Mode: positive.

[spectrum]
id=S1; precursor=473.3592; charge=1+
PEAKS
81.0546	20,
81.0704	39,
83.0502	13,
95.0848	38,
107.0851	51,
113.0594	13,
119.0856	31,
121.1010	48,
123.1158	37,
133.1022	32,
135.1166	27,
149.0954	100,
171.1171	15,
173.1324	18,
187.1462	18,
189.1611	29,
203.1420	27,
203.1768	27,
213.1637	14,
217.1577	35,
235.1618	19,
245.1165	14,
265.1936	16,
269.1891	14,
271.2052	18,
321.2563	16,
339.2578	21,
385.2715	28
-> Ion formula C30H49O4+; adduct and structure open. Class: Prenol lipids. (p = 0.97). It comes off at 9.8 min.
Annotated peaks: m/z 81.0704 C6H9+; m/z 95.0848 C7H11+; m/z 107.0851 C8H11+; m/z 113.0594 C6H9O2+; m/z 119.0856 C9H11+; m/z 121.1010 C9H13+; m/z 135.1166 C10H15+; m/z 149.0954 C10H13O+; m/z 171.1171 C13H15+; m/z 173.1324 C13H17+; m/z 213.1637 C16H21+; m/z 245.1165 C15H17O3+; m/z 269.1891 C19H25O+; m/z 271.2052 C19H27O+
Possible structures for C30H48O4 [M+H]+ (probability): 9% Echinocystic acid, CC1(C)CCC2(C(=O)O)C(O)CC3(C)C(=CCC4C5(C)CCC(O)C(C)(C)C5CCC43C)C2C1; 7% Triptotriterpenic acid A, CC1(C(=O)O)CC(O)C2(C)CCC3(C)C(=CCC4C5(C)CCC(O)C(C)(C)C5CCC43C)C2C1; 84% not listed

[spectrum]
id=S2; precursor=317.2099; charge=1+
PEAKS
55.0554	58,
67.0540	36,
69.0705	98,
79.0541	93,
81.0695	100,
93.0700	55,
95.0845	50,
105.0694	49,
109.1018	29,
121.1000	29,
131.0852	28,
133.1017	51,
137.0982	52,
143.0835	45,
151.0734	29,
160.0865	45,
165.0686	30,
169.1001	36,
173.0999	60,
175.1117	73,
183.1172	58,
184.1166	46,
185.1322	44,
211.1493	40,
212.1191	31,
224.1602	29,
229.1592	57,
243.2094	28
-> Ion formula C20H29O3+; adduct and structure open. (p = 1.00). It comes off at 9.9 min.
Annotated peaks: m/z 67.0540 C5H7+; m/z 69.0705 C5H9+; m/z 79.0541 C6H7+; m/z 81.0695 C6H9+; m/z 93.0700 C7H9+; m/z 105.0694 C8H9+; m/z 109.1018 C8H13+; m/z 131.0852 C10H11+; m/z 133.1017 C10H13+; m/z 175.1117 C12H15O+; m/z 183.1172 C14H15+; m/z 185.1322 C14H17+; m/z 212.1191 C15H16O+•; m/z 229.1592 C16H21O+

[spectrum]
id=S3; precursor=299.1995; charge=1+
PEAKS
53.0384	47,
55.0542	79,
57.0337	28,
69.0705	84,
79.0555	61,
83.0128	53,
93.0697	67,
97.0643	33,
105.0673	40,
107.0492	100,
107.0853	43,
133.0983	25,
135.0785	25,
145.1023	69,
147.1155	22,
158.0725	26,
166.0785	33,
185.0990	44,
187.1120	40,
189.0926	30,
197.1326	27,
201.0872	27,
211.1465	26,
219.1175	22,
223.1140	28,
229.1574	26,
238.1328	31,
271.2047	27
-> Ion formula C20H27O2+; adduct and structure open. (p = 0.90). It comes off at 9.8 min.
Annotated peaks: m/z 53.0384 C4H5+; m/z 55.0542 C4H7+; m/z 57.0337 C3H5O+; m/z 69.0705 C5H9+; m/z 83.0128 C4H3O2+; m/z 93.0697 C7H9+; m/z 97.0643 C6H9O+; m/z 107.0492 C7H7O+; m/z 107.0853 C8H11+; m/z 158.0725 C11H10O+•; m/z 166.0785 C13H10+•; m/z 187.1120 C13H15O+; m/z 197.1326 C15H17+; m/z 219.1175 C17H15+; m/z 271.2047 C19H27O+

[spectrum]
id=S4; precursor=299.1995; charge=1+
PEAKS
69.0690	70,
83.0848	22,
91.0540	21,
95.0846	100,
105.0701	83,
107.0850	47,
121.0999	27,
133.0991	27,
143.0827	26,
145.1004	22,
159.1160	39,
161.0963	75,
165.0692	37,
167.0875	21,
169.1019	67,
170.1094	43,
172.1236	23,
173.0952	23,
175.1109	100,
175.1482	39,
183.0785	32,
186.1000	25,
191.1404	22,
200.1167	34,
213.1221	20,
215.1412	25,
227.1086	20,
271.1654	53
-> Ion formula C20H27O2+; adduct and structure open. (p = 0.96). It comes off at 9.8 min.
Annotated peaks: m/z 69.0690 C5H9+; m/z 83.0848 C6H11+; m/z 91.0540 C7H7+; m/z 95.0846 C7H11+; m/z 105.0701 C8H9+; m/z 107.0850 C8H11+; m/z 145.1004 C11H13+; m/z 159.1160 C12H15+; m/z 161.0963 C11H13O+; m/z 169.1019 C13H13+; m/z 170.1094 C13H14+•; m/z 173.0952 C12H13O+; m/z 175.1109 C12H15O+; m/z 175.1482 C13H19+

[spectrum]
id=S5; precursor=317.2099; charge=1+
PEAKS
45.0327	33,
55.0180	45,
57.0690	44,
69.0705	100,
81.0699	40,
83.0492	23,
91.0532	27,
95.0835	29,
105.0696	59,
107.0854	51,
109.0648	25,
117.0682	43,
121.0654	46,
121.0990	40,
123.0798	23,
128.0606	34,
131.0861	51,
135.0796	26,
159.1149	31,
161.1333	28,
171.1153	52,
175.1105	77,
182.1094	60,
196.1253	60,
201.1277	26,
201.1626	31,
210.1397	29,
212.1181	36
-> Ion formula C20H29O3+; adduct and structure open. (p = 1.00). It comes off at 9.7 min.
Annotated peaks: m/z 45.0327 C2H5O+; m/z 55.0180 C3H3O+; m/z 57.0690 C4H9+; m/z 69.0705 C5H9+; m/z 81.0699 C6H9+; m/z 83.0492 C5H7O+; m/z 105.0696 C8H9+; m/z 107.0854 C8H11+; m/z 109.0648 C7H9O+; m/z 121.0654 C8H9O+; m/z 123.0798 C8H11O+; m/z 131.0861 C10H11+; m/z 135.0796 C9H11O+; m/z 161.1333 C12H17+; m/z 182.1094 C14H14+•; m/z 196.1253 C15H16+•; m/z 201.1277 C14H17O+; m/z 210.1397 C16H18+•

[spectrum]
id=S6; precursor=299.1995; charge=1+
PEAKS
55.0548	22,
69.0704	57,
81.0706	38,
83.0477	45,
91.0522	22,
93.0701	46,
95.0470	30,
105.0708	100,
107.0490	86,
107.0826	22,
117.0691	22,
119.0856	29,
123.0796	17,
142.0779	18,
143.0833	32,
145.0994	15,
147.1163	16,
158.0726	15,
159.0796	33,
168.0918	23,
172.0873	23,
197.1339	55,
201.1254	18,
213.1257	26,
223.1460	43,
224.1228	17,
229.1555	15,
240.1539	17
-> Ion formula C20H27O2+; adduct and structure open. (p = 1.00). It comes off at 10.0 min.
Annotated peaks: m/z 55.0548 C4H7+; m/z 69.0704 C5H9+; m/z 81.0706 C6H9+; m/z 93.0701 C7H9+; m/z 105.0708 C8H9+; m/z 107.0490 C7H7O+; m/z 117.0691 C9H9+; m/z 119.0856 C9H11+; m/z 123.0796 C8H11O+; m/z 142.0779 C11H10+•; m/z 147.1163 C11H15+; m/z 158.0726 C11H10O+•; m/z 159.0796 C11H11O+
Possible structures for C20H26O2 [M+H]+ (probability): 24% Norethindrone, C#CC1(O)CCC2C3CCC4=CC(=O)CCC4C3CCC21C; 76% not listed

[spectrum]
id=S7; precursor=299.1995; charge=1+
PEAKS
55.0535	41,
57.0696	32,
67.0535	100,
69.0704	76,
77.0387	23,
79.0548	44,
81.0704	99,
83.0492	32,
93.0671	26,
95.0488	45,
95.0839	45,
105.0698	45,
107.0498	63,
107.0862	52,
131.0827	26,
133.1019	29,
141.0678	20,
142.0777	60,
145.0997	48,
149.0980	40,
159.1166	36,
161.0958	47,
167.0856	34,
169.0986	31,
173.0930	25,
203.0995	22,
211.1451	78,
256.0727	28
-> Ion formula C20H27O2+; adduct and structure open. (p = 1.00). It comes off at 10.0 min.
Annotated peaks: m/z 55.0535 C4H7+; m/z 57.0696 C4H9+; m/z 67.0535 C5H7+; m/z 69.0704 C5H9+; m/z 77.0387 C6H5+; m/z 79.0548 C6H7+; m/z 81.0704 C6H9+; m/z 83.0492 C5H7O+; m/z 95.0488 C6H7O+; m/z 105.0698 C8H9+; m/z 107.0498 C7H7O+; m/z 107.0862 C8H11+; m/z 133.1019 C10H13+; m/z 142.0777 C11H10+•; m/z 159.1166 C12H15+; m/z 161.0958 C11H13O+; m/z 167.0856 C13H11+
Possible structures for C20H26O2 [M+H]+ (probability): 16% Norethindrone, C#CC1(O)CCC2C3CCC4=CC(=O)CCC4C3CCC21C; 84% not listed

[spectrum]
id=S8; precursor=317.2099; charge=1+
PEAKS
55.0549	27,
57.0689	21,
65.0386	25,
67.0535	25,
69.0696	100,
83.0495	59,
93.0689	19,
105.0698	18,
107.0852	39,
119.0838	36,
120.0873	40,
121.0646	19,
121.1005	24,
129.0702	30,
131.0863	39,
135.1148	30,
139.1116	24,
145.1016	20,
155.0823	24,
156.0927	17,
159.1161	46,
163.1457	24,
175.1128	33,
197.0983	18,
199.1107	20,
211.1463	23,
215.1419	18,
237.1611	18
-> Ion formula C20H29O3+; adduct and structure open. (p = 1.00). It comes off at 10.0 min.
Annotated peaks: m/z 55.0549 C4H7+; m/z 65.0386 C5H5+; m/z 67.0535 C5H7+; m/z 69.0696 C5H9+; m/z 83.0495 C5H7O+; m/z 105.0698 C8H9+; m/z 107.0852 C8H11+; m/z 121.0646 C8H9O+; m/z 121.1005 C9H13+; m/z 129.0702 C10H9+; m/z 131.0863 C10H11+; m/z 139.1116 C9H15O+; m/z 145.1016 C11H13+; m/z 156.0927 C12H12+•; m/z 159.1161 C12H15+; m/z 175.1128 C12H15O+
Possible structures for C20H28O3 [M+H]+ (probability): 9% 5,6-epoxyretinoate, CC(C=CC12OC1(C)CCCC2(C)C)=CC=CC(C)=CC(=O)O; 6% hydroxyretinoate, CC(C=CC1=C(C)C(O)CCC1(C)C)=CC=CC(C)=CC(=O)O; 85% not listed

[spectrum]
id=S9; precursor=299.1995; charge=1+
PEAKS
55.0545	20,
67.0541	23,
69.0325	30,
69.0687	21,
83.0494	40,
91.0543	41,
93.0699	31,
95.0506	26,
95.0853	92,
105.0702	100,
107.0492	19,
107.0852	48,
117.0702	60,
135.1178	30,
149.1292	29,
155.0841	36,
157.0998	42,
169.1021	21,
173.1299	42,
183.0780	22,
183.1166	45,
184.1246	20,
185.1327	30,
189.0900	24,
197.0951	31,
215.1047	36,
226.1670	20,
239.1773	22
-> Ion formula C20H27O2+; adduct and structure open. (p = 1.00). It comes off at 9.8 min.
Annotated peaks: m/z 55.0545 C4H7+; m/z 67.0541 C5H7+; m/z 83.0494 C5H7O+; m/z 91.0543 C7H7+; m/z 93.0699 C7H9+; m/z 95.0853 C7H11+; m/z 105.0702 C8H9+; m/z 107.0492 C7H7O+; m/z 107.0852 C8H11+; m/z 117.0702 C9H9+; m/z 135.1178 C10H15+; m/z 169.1021 C13H13+; m/z 183.1166 C14H15+; m/z 184.1246 C14H16+•; m/z 185.1327 C14H17+
Possible structures for C20H26O2 [M+H]+ (probability): 10% Norethindrone, C#CC1(O)CCC2C3CCC4=CC(=O)CCC4C3CCC21C; 90% not listed

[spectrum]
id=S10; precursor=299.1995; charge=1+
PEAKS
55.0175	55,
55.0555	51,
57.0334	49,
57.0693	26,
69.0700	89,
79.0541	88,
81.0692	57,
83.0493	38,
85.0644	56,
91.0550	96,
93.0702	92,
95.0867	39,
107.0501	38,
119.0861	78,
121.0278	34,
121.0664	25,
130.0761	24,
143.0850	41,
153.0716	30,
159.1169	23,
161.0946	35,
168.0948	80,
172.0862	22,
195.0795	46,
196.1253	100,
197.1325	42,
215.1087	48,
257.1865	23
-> Ion formula C20H27O2+; adduct and structure open. (p = 0.98). It comes off at 10.1 min.
Annotated peaks: m/z 55.0175 C3H3O+; m/z 57.0334 C3H5O+; m/z 57.0693 C4H9+; m/z 69.0700 C5H9+; m/z 79.0541 C6H7+; m/z 81.0692 C6H9+; m/z 83.0493 C5H7O+; m/z 85.0644 C5H9O+; m/z 91.0550 C7H7+; m/z 93.0702 C7H9+; m/z 107.0501 C7H7O+; m/z 119.0861 C9H11+; m/z 121.0278 C7H5O2+; m/z 143.0850 C11H11+; m/z 159.1169 C12H15+; m/z 196.1253 C15H16+•; m/z 197.1325 C15H17+

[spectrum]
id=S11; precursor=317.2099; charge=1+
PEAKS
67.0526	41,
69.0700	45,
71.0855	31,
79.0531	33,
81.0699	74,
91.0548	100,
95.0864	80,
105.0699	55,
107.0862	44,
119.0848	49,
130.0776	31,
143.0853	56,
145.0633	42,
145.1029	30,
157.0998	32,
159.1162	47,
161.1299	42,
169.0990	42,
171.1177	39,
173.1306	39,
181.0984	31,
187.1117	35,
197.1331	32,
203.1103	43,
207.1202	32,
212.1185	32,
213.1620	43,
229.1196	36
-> Ion formula C20H29O3+; adduct and structure open. (p = 1.00). It comes off at 9.8 min.
Annotated peaks: m/z 69.0700 C5H9+; m/z 71.0855 C5H11+; m/z 81.0699 C6H9+; m/z 91.0548 C7H7+; m/z 95.0864 C7H11+; m/z 105.0699 C8H9+; m/z 107.0862 C8H11+; m/z 119.0848 C9H11+; m/z 130.0776 C10H10+•; m/z 143.0853 C11H11+; m/z 159.1162 C12H15+; m/z 171.1177 C13H15+; m/z 187.1117 C13H15O+; m/z 197.1331 C15H17+

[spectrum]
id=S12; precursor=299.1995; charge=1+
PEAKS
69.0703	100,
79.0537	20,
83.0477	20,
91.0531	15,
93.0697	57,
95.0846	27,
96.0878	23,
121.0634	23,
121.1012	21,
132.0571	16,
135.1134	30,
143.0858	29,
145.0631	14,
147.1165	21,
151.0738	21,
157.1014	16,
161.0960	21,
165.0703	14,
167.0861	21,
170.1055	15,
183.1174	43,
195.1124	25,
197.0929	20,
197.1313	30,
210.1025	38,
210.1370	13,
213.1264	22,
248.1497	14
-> Ion formula C20H27O2+; adduct and structure open. (p = 0.95). It comes off at 10.1 min.
Annotated peaks: m/z 69.0703 C5H9+; m/z 79.0537 C6H7+; m/z 93.0697 C7H9+; m/z 121.1012 C9H13+; m/z 132.0571 C9H8O+•; m/z 143.0858 C11H11+; m/z 147.1165 C11H15+; m/z 157.1014 C12H13+; m/z 161.0960 C11H13O+; m/z 167.0861 C13H11+; m/z 183.1174 C14H15+

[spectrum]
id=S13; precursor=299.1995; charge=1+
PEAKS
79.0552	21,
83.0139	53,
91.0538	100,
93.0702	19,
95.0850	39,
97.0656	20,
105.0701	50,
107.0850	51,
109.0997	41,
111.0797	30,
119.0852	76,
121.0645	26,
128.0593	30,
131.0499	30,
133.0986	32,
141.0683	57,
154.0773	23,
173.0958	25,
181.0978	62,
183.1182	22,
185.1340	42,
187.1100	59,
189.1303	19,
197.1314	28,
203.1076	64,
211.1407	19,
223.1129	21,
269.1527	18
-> Ion formula C20H27O2+; adduct and structure open. (p = 0.94). It comes off at 9.6 min.
Annotated peaks: m/z 79.0552 C6H7+; m/z 91.0538 C7H7+; m/z 93.0702 C7H9+; m/z 95.0850 C7H11+; m/z 97.0656 C6H9O+; m/z 105.0701 C8H9+; m/z 107.0850 C8H11+; m/z 111.0797 C7H11O+; m/z 119.0852 C9H11+; m/z 121.0645 C8H9O+; m/z 131.0499 C9H7O+; m/z 154.0773 C12H10+•; m/z 173.0958 C12H13O+; m/z 203.1076 C13H15O2+; m/z 269.1527 C18H21O2+

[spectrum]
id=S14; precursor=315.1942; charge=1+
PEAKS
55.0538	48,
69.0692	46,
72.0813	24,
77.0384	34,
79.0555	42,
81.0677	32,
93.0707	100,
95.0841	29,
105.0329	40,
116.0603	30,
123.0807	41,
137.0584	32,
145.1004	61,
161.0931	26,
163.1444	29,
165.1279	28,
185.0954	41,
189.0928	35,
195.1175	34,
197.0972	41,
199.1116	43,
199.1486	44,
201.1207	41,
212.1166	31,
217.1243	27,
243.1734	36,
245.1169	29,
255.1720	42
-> Ion formula C20H27O3+; adduct and structure open. (p = 0.97). It comes off at 9.9 min.
Annotated peaks: m/z 55.0538 C4H7+; m/z 69.0692 C5H9+; m/z 77.0384 C6H5+; m/z 93.0707 C7H9+; m/z 105.0329 C7H5O+; m/z 123.0807 C8H11O+; m/z 145.1004 C11H13+; m/z 165.1279 C11H17O+; m/z 185.0954 C13H13O+; m/z 195.1175 C15H15+; m/z 197.0972 C14H13O+; m/z 199.1116 C14H15O+; m/z 199.1486 C15H19+; m/z 243.1734 C17H23O+; m/z 245.1169 C15H17O3+

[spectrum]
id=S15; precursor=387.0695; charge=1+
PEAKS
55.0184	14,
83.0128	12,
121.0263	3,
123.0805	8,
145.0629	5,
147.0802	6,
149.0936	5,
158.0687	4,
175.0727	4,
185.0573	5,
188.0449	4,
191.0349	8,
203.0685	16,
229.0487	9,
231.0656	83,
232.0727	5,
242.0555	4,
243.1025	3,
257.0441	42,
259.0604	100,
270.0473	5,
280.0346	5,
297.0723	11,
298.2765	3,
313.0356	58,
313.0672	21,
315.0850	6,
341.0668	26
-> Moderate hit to Stictic acid, COc1cc(C)c2c(c1C=O)Oc1c(c(C)c(O)c3c1C(O)OC3=O)OC2=O; C19H14O9 as [M+H]+. The formula is firmer than the structure. It comes off at 10.1 min.
Annotated peaks: m/z 191.0349 C10H7O4+; m/z 229.0487 C13H9O4+; m/z 231.0656 C13H11O4+; m/z 257.0441 C14H9O5+; m/z 259.0604 C14H11O5+; m/z 313.0356 C16H9O7+; m/z 315.0850 C17H15O6+; m/z 341.0668 C18H13O7+

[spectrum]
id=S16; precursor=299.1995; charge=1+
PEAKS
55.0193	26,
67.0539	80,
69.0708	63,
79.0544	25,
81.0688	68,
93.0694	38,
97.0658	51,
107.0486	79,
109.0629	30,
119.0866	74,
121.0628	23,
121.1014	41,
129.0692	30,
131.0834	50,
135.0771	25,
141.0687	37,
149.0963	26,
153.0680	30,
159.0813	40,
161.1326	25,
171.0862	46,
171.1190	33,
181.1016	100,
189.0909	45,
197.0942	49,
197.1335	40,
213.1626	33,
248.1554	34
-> Ion formula C20H27O2+; adduct and structure open. (p = 1.00). It comes off at 9.9 min.
Annotated peaks: m/z 67.0539 C5H7+; m/z 69.0708 C5H9+; m/z 79.0544 C6H7+; m/z 93.0694 C7H9+; m/z 97.0658 C6H9O+; m/z 107.0486 C7H7O+; m/z 121.1014 C9H13+; m/z 129.0692 C10H9+; m/z 149.0963 C10H13O+; m/z 159.0813 C11H11O+; m/z 161.1326 C12H17+; m/z 181.1016 C14H13+; m/z 189.0909 C12H13O2+; m/z 197.1335 C15H17+; m/z 248.1554 C19H20+•

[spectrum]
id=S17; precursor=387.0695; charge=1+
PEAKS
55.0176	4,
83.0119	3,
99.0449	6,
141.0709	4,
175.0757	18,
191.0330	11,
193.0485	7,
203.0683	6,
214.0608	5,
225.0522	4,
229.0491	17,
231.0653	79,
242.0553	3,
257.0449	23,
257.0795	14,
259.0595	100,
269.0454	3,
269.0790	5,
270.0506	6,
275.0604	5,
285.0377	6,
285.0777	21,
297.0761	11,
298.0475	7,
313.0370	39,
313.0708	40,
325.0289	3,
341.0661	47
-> Tentative: Stictic acid (C19H14O9, [M+H]+), O(C)c1cc(C)c2c(c1C=O)Oc1c(c(C)c(O)c3c1C(O)OC3=O)OC2=O, or a close isomer. It comes off at 10.1 min.
Annotated peaks: m/z 175.0757 C11H11O2+; m/z 191.0330 C10H7O4+; m/z 229.0491 C13H9O4+; m/z 231.0653 C13H11O4+; m/z 257.0449 C14H9O5+; m/z 259.0595 C14H11O5+; m/z 269.0454 C15H9O5+; m/z 313.0708 C17H13O6+; m/z 341.0661 C18H13O7+

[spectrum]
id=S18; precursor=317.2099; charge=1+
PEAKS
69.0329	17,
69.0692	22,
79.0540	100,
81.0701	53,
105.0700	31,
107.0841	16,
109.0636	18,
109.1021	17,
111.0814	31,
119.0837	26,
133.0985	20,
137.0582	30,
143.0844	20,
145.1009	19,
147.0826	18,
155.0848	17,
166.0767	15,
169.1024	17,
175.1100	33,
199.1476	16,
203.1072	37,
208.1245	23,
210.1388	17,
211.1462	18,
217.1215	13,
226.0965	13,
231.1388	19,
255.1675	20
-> Ion formula C20H29O3+; adduct and structure open. (p = 1.00). It comes off at 9.7 min.
Annotated peaks: m/z 69.0329 C4H5O+; m/z 69.0692 C5H9+; m/z 79.0540 C6H7+; m/z 81.0701 C6H9+; m/z 105.0700 C8H9+; m/z 109.1021 C8H13+; m/z 111.0814 C7H11O+; m/z 145.1009 C11H13+; m/z 155.0848 C12H11+; m/z 199.1476 C15H19+; m/z 203.1072 C13H15O2+; m/z 217.1215 C14H17O2+; m/z 231.1388 C15H19O2+

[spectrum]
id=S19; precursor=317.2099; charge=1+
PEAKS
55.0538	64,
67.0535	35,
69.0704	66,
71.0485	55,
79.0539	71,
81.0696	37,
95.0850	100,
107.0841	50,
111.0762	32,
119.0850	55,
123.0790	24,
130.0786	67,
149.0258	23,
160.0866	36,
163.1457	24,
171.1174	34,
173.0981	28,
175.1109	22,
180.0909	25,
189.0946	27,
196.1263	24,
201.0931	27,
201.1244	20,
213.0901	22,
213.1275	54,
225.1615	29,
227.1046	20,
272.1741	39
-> Ion formula C20H29O3+; adduct and structure open. (p = 0.98). It comes off at 9.7 min.
Annotated peaks: m/z 55.0538 C4H7+; m/z 67.0535 C5H7+; m/z 69.0704 C5H9+; m/z 71.0485 C4H7O+; m/z 79.0539 C6H7+; m/z 81.0696 C6H9+; m/z 95.0850 C7H11+; m/z 119.0850 C9H11+; m/z 130.0786 C10H10+•; m/z 171.1174 C13H15+; m/z 175.1109 C12H15O+; m/z 213.1275 C15H17O+
Possible structures (probability): 9% 5,6-epoxyretinoate, CC(C=CC12OC1(C)CCCC2(C)C)=CC=CC(C)=CC(=O)O as [M+H]+; 5% PGI2, CCCCCC(O)C=CC1C(O)CC2OC(=CCCCC(=O)O)CC21 as [M+H-2H2O]+; 86% not listed

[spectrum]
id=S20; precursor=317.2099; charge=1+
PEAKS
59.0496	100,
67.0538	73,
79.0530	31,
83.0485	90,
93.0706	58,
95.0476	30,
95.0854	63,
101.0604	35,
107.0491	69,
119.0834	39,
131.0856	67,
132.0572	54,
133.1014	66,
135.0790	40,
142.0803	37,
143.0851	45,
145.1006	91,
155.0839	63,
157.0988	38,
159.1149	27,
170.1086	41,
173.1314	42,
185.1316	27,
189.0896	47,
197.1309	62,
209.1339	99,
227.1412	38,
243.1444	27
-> Ion formula C20H29O3+; adduct and structure open. (p = 0.98). It comes off at 9.7 min.
Annotated peaks: m/z 59.0496 C3H7O+; m/z 67.0538 C5H7+; m/z 83.0485 C5H7O+; m/z 93.0706 C7H9+; m/z 95.0854 C7H11+; m/z 101.0604 C5H9O2+; m/z 107.0491 C7H7O+; m/z 131.0856 C10H11+; m/z 132.0572 C9H8O+•; m/z 133.1014 C10H13+; m/z 143.0851 C11H11+; m/z 145.1006 C11H13+; m/z 170.1086 C13H14+•; m/z 185.1316 C14H17+

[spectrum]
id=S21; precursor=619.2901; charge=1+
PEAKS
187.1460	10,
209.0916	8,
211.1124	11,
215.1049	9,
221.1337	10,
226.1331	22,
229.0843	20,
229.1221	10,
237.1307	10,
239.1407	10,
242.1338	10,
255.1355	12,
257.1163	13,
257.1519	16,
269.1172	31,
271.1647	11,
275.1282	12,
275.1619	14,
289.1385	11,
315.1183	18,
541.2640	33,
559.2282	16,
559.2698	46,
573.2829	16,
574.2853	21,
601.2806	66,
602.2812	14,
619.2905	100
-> Formula C34H39FN4O6 ([M+H]+), rings plus double bonds: 17. No structure assigned. It comes off at 9.7 min.
Annotated peaks: m/z 209.0916 C10H13N2O3+; m/z 215.1049 C6H16FN2O5+; m/z 221.1337 C14H18FO+; m/z 226.1331 C14H16N3+; m/z 229.0843 C12H11N3O2+•; m/z 229.1221 C15H17O2+; m/z 239.1407 C9H20FN2O4+; m/z 255.1355 C9H20FN2O5+; m/z 257.1519 C9H22FN2O5+; m/z 269.1172 C17H17O3+; m/z 271.1647 C13H23N2O4+; m/z 275.1619 C15H21N3O2+•; m/z 559.2698 C32H36FN4O4+; m/z 573.2829 C33H39N3O6+•; m/z 601.2806 C34H38FN4O5+; m/z 619.2905 C34H40FN4O6+ precursor

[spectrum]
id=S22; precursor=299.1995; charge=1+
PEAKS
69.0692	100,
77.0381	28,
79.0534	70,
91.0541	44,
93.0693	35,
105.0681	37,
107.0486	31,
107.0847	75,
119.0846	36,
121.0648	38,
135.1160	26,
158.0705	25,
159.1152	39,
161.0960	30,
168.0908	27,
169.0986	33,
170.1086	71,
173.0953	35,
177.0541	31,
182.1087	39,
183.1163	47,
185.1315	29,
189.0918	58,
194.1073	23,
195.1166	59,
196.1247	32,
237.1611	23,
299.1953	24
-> Ion formula C20H27O2+; adduct and structure open. (p = 0.97). It comes off at 9.9 min.
Annotated peaks: m/z 69.0692 C5H9+; m/z 77.0381 C6H5+; m/z 79.0534 C6H7+; m/z 91.0541 C7H7+; m/z 93.0693 C7H9+; m/z 107.0486 C7H7O+; m/z 107.0847 C8H11+; m/z 119.0846 C9H11+; m/z 121.0648 C8H9O+; m/z 135.1160 C10H15+; m/z 161.0960 C11H13O+; m/z 170.1086 C13H14+•; m/z 173.0953 C12H13O+; m/z 182.1087 C14H14+•; m/z 183.1163 C14H15+; m/z 189.0918 C12H13O2+; m/z 195.1166 C15H15+; m/z 196.1247 C15H16+•
Possible structures for C20H26O2 [M+H]+ (probability): 6% Norethynodrel, C#CC1(O)CCC2C3CCC4=C(CCC(=O)C4)C3CCC21C; 5% 6-Methylenetestosterone, C=C1CC2C(CCC3(C)C(O)CCC23)C2(C)C=CC(=O)C=C12; 4% C=C1CCC2C3CCC4=CC(=O)C=CC4(C)C3CCC2(C)O1; 4% CC(C)=CCC=C(C)C1CC=C(C=O)C1C1C(=O)C=CC1C; 81% not listed

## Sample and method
Sample origin: Sandwithia guyanensis
Acquired on: 6520 Quadrupole Time-of-Flight LC/MS
Preparation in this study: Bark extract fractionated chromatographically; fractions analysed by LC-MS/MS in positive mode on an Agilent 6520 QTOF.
Material: bark
Fraction: F13
Title: Sandwithia guyanensis extract and fractions
Keywords: Sandwithia, Euphorbiaceae
